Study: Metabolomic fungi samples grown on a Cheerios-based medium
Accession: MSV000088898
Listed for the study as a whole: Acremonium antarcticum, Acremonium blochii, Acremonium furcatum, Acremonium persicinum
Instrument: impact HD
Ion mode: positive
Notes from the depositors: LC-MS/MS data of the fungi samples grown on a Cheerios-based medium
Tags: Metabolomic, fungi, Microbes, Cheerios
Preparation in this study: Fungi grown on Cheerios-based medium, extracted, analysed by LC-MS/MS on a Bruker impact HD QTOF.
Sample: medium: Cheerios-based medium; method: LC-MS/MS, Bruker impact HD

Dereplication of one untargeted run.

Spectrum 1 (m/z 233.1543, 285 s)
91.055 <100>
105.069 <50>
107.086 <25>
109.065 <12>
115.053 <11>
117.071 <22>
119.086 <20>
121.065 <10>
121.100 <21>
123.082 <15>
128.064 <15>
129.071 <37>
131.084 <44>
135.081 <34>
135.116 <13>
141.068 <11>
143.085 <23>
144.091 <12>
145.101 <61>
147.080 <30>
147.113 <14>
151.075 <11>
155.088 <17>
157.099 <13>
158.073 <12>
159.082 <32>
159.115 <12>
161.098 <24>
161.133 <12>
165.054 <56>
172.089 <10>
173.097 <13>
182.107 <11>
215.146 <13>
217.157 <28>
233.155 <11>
Composition C15H21O2+; not identified further. Confidence 1.00.
Peak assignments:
233.155 C15H21O2+ (precursor)
173.097 C12H13O+ (loss of C3H8O)
172.089 C12H12O+•
161.133 C12H17+ (loss of C3H4O2)
161.098 C11H13O+ (loss of C4H8O)
159.082 C11H11O+ (loss of C4H10O)
158.073 C11H10O+•
151.075 C9H11O2+ (loss of C6H10)
147.080 C10H11O+ (loss of C5H10O)
145.101 C11H13+ (loss of C4H8O2)
135.081 C9H11O+ (loss of C6H10O)
129.071 C10H9+
121.065 C8H9O+
119.086 C9H11+
117.071 C9H9+
109.065 C7H9O+
107.086 C8H11+
91.055 C7H7+

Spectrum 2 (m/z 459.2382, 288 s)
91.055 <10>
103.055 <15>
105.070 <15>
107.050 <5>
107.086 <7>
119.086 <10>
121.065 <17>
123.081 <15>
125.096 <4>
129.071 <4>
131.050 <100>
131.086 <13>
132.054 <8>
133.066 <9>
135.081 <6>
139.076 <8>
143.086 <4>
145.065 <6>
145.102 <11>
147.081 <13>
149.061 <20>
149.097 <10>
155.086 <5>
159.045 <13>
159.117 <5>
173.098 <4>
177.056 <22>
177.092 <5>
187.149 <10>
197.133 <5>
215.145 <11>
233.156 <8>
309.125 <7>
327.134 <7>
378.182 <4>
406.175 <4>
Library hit: Fumagillin; C26H34O7; [M+H]+; COC1C(OC(=O)C=CC=CC=CC=CC(=O)O)CCC2(CO2)C1C1(C)OC1CC=C(C)C.
Peak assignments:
197.133 C15H17+
187.149 C14H19+
177.092 C11H13O2+
177.056 C10H9O3+ (*C(=O)C=CC=CC=CC=CC(=O)O)
159.117 C12H15+
159.045 C10H7O2+
155.086 C12H11+
149.097 C10H13O+
149.061 C9H9O2+ (*C=CC=CC=CC=CC(=O)O)
147.081 C10H11O+
145.102 C11H13+
145.065 C10H9O+
143.086 C11H11+
139.076 C8H11O2+
135.081 C9H11O+
133.066 C9H9O+
131.086 C10H11+
131.050 C9H7O+
129.071 C10H9+
125.096 C8H13O+ (*C1(C)OC1CC=C(C)C)
121.065 C8H9O+
119.086 C9H11+
107.086 C8H11+
107.050 C7H7O+
105.070 C8H9+
103.055 C8H7+
91.055 C7H7+

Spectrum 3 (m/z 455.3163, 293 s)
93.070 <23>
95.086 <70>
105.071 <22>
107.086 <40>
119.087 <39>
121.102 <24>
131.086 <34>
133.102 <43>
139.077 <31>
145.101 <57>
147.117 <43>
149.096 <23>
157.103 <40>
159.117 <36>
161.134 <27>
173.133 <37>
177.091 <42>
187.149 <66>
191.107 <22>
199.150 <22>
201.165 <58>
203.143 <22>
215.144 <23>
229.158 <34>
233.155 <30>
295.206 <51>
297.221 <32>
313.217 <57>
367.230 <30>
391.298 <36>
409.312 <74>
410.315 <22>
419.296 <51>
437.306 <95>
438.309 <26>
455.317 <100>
Composition C29H43O4+; not identified further. Confidence 0.99.
Peak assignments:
455.317 C29H43O4+ (precursor)
437.306 C29H41O3+ (loss of H2O)
419.296 C29H39O2+ (loss of 2 H2O)
409.312 C28H41O2+ (loss of CH2O2)
313.217 C21H29O2+
297.221 C21H29O+
295.206 C21H27O+
233.155 C15H21O2+
215.144 C15H19O+
203.143 C14H19O+
201.165 C15H21+
191.107 C12H15O2+
187.149 C14H19+
177.091 C11H13O2+
173.133 C13H17+
161.134 C12H17+
159.117 C12H15+
149.096 C10H13O+
147.117 C11H15+
145.101 C11H13+
139.077 C8H11O2+
133.102 C10H13+
131.086 C10H11+
121.102 C9H13+
119.087 C9H11+
107.086 C8H11+
105.071 C8H9+
95.086 C7H11+
93.070 C7H9+

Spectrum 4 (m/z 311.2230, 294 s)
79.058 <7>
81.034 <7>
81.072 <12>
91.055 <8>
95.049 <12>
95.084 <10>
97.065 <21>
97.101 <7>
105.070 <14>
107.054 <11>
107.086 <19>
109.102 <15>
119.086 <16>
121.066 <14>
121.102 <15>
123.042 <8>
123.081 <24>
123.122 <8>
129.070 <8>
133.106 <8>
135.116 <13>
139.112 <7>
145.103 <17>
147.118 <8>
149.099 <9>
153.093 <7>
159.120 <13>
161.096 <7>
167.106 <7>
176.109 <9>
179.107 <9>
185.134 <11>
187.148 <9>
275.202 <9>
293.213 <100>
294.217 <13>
Composition C18H31O4+; not identified further. Confidence 0.99.
Peak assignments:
293.213 C18H29O3+ (loss of H2O)
275.202 C18H27O2+ (loss of 2 H2O)
179.107 C11H15O2+
167.106 C10H15O2+
161.096 C11H13O+
147.118 C11H15+
145.103 C11H13+
139.112 C9H15O+
129.070 C10H9+
121.102 C9H13+
121.066 C8H9O+
119.086 C9H11+
109.102 C8H13+
107.086 C8H11+
105.070 C8H9+
97.101 C7H13+
97.065 C6H9O+
95.049 C6H7O+
91.055 C7H7+
81.034 C5H5O+

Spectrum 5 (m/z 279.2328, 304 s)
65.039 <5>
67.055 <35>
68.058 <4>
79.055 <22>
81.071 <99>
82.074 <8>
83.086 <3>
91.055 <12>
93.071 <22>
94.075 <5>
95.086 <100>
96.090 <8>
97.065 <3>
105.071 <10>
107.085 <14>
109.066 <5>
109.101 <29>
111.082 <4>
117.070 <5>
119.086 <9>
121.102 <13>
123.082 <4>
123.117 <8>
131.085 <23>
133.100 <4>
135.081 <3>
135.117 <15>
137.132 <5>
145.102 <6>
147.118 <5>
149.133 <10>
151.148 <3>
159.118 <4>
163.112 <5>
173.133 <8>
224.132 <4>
Composition C18H31O2+; not identified further. Confidence 1.00.
Peak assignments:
163.112 C11H15O+
149.133 C11H17+
147.118 C11H15+
145.102 C11H13+
135.117 C10H15+
131.085 C10H11+
123.117 C9H15+
121.102 C9H13+
119.086 C9H11+
117.070 C9H9+
109.101 C8H13+
107.085 C8H11+
105.071 C8H9+
95.086 C7H11+
93.071 C7H9+
91.055 C7H7+
81.071 C6H9+
79.055 C6H7+
67.055 C5H7+
65.039 C5H5+

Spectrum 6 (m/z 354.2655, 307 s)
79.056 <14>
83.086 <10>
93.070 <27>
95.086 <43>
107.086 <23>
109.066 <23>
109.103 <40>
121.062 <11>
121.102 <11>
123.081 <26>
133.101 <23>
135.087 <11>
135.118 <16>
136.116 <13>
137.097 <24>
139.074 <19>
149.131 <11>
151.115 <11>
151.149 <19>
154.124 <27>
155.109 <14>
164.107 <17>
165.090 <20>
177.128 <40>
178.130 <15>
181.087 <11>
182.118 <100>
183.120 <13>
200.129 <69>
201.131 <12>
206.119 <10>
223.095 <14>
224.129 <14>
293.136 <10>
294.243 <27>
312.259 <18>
Composition C20H36NO4+; not identified further. Confidence 0.96.
Peak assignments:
294.243 C18H32NO2+ (loss of C2H4O2)
224.129 C12H18NO3+
200.129 C10H18NO3+
182.118 C10H16NO2+
181.087 C10H13O3+
177.128 C12H17O+
164.107 C10H14NO+
154.124 C9H16NO+
151.149 C11H19+
137.097 C9H13O+
135.118 C10H15+
133.101 C10H13+
121.102 C9H13+
107.086 C8H11+
95.086 C7H11+
93.070 C7H9+
83.086 C6H11+

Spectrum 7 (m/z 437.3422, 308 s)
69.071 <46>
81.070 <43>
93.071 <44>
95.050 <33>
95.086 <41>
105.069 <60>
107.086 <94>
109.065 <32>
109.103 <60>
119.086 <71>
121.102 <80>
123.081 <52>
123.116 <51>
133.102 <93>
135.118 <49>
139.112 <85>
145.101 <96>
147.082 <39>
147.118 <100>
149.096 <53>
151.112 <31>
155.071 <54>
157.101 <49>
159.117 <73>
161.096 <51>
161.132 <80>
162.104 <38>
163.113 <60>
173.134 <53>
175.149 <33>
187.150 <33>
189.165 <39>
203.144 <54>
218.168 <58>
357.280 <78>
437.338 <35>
Composition C30H45O2+; not identified further. Confidence 0.94.
Peak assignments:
437.338 C30H45O2+ (precursor)
357.280 C24H37O2+ (loss of C6H8)
218.168 C15H22O+•
203.144 C14H19O+
189.165 C14H21+
175.149 C13H19+
163.113 C11H15O+
162.104 C11H14O+•
161.132 C12H17+
161.096 C11H13O+
159.117 C12H15+
157.101 C12H13+
151.112 C10H15O+
149.096 C10H13O+
147.118 C11H15+
145.101 C11H13+
139.112 C9H15O+
135.118 C10H15+
133.102 C10H13+
123.116 C9H15+
121.102 C9H13+
119.086 C9H11+
109.065 C7H9O+
107.086 C8H11+
105.069 C8H9+
95.086 C7H11+
95.050 C6H7O+
81.070 C6H9+

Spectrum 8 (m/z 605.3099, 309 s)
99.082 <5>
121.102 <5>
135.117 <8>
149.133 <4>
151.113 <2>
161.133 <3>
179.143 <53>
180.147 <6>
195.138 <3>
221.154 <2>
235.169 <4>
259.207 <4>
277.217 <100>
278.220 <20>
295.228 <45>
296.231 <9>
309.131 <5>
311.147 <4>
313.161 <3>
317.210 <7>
Not annotated.

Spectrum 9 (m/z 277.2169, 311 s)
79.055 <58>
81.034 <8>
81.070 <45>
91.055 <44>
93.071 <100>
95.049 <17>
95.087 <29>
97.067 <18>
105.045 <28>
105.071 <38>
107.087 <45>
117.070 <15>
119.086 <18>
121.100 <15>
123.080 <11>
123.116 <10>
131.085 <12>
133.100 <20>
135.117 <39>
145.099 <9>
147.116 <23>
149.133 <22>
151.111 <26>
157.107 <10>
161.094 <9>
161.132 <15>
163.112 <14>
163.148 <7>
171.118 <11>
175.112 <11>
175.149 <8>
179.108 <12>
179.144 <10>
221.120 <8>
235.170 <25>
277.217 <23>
Composition C18H29O2+; not identified further. Confidence 1.00.
Peak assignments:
277.217 C18H29O2+ (precursor)
235.170 C15H23O2+ (loss of C3H6)
179.144 C12H19O+ (loss of C6H10O)
179.108 C11H15O2+ (loss of C7H14)
175.149 C13H19+
175.112 C12H15O+
163.148 C12H19+
163.112 C11H15O+
149.133 C11H17+
135.117 C10H15+
131.085 C10H11+
119.086 C9H11+
117.070 C9H9+
107.087 C8H11+
105.071 C8H9+
95.049 C6H7O+
93.071 C7H9+
91.055 C7H7+
81.070 C6H9+
81.034 C5H5O+
79.055 C6H7+

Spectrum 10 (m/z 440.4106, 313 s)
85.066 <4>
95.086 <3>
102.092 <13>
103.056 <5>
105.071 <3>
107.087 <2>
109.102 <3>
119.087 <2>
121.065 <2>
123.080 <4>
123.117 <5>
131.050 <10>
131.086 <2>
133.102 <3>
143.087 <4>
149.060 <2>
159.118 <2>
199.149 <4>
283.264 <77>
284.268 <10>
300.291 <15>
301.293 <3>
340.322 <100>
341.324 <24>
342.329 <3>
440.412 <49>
C27H54NO3+; most likely C27H53NO3 as [M+H]+. No structure assigned. Confidence 0.91.
Ranked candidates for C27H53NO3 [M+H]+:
CCCCCCCCCCCCCCCC(=O)OCCN1C(C)(C)CC(O)CC1(C)C (in silico) (0.20)
other (0.80)
Peak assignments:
440.412 C27H54NO3+ (precursor)
340.322 C21H42NO2+
300.291 C18H38NO2+
283.264 C18H35O2+
123.117 C9H15+
103.056 C8H7+
102.092 C5H12NO+

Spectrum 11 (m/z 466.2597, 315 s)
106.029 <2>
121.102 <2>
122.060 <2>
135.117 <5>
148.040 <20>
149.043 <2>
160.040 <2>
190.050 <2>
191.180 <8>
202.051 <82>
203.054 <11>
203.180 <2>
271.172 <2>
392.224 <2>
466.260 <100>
Composition C28H36NO5+; not identified further. Class: Naphthopyrans. Confidence 1.00.
Peak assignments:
466.260 C28H36NO5+ (precursor)
202.051 C11H8NO3+
191.180 C14H23+
148.040 C8H6NO2+
135.117 C10H15+

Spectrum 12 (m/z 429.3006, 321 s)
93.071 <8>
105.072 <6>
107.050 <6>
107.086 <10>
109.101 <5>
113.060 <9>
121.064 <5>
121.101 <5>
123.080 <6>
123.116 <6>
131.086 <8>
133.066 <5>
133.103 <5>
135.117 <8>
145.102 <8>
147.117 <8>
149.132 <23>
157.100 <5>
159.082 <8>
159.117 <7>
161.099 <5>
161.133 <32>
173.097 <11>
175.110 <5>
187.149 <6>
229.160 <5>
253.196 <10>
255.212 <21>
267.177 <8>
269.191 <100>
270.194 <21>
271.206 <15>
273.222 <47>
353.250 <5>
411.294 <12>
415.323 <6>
Composition C27H41O4+; not identified further. Confidence 0.99.
Peak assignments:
353.250 C24H33O2+ (loss of C3H8O2)
273.222 C19H29O+
271.206 C19H27O+
269.191 C19H25O+
255.212 C19H27+
253.196 C19H25+
229.160 C16H21O+
187.149 C14H19+
173.097 C12H13O+
161.133 C12H17+
159.117 C12H15+
159.082 C11H11O+
149.132 C11H17+
147.117 C11H15+
145.102 C11H13+
135.117 C10H15+
133.103 C10H13+
133.066 C9H9O+
131.086 C10H11+
123.116 C9H15+
121.101 C9H13+
121.064 C8H9O+
113.060 C6H9O2+
109.101 C8H13+
107.086 C8H11+
107.050 C7H7O+
93.071 C7H9+
